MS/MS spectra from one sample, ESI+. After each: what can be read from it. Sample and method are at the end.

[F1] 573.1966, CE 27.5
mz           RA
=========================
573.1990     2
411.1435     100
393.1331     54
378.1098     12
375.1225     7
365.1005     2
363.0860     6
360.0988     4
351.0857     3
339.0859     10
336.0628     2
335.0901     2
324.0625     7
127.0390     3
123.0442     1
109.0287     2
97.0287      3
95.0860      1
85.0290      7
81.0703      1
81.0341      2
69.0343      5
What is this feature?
Likely formula C29H32O12 ([M+H]+, ion C29H33O12+).
Peak formulas, by exact mass: 573.1990 C29H33O12+ (precursor) | 411.1435 C23H23O7+ loss of C6H10O5 | 393.1331 C23H21O6+ loss of C6H12O6 | 378.1098 C22H18O6+• | 375.1225 C23H19O5+ loss of C6H14O7 | 363.0860 C21H15O6+ | 339.0859 C19H15O6+ | 85.0290 C4H5O2+ | 69.0343 C4H5O+

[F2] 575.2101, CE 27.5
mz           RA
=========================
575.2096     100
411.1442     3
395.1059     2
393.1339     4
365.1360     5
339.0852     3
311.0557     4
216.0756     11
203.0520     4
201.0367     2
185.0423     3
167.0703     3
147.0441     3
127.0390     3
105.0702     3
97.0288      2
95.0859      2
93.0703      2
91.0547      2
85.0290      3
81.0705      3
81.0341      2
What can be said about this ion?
Likely formula C27H36O12 ([M+Na]+, ion C27H36NaO12+).
Peak formulas, by exact mass: 575.2096 C27H36NaO12+ (precursor) | 365.1360 C20H22NaO5+ | 339.0852 C17H16NaO6+ | 311.0557 C17H11O6+ | 216.0756 C11H13NaO3+• | 203.0520 C6H12NaO6+ | 201.0367 C6H10NaO6+ | 185.0423 C6H10NaO5+ | 167.0703 C9H11O3+ | 147.0441 C9H7O2+ | 127.0390 C6H7O3+ | 105.0702 C8H9+ | 97.0288 C5H5O2+ | 95.0859 C7H11+ | 93.0703 C7H9+ | 91.0547 C7H7+ | 85.0290 C4H5O2+ | 81.0705 C6H9+ | 81.0341 C5H5O+
Ranked candidates for C27H36O12 [M+Na]+: C=CCc1cc(OC)c(OC(CO)C(OC2OC(CO)C(O)C(O)C2O)c2ccc(O)c(OC)c2)c(OC)c1 (in silico) 19% | something else 81%

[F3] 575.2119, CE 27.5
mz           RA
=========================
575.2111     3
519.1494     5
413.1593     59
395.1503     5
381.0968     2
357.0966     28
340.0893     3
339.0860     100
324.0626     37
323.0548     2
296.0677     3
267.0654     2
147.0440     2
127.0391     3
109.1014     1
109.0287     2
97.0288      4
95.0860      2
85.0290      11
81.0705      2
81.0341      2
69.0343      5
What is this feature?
The ion is C29H35O12+.
Peak formulas, by exact mass: 575.2111 C29H35O12+ (precursor) | 519.1494 C25H27O12+ loss of C4H8 | 413.1593 C23H25O7+ loss of C6H10O5 | 395.1503 C23H23O6+ loss of C6H12O6 | 357.0966 C19H17O7+ | 339.0860 C19H15O6+ | 324.0626 C18H12O6+• | 85.0290 C4H5O2+ | 69.0343 C4H5O+

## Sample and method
Study organism: Ormosia hosiei
MS platform: Q Exactive
Title: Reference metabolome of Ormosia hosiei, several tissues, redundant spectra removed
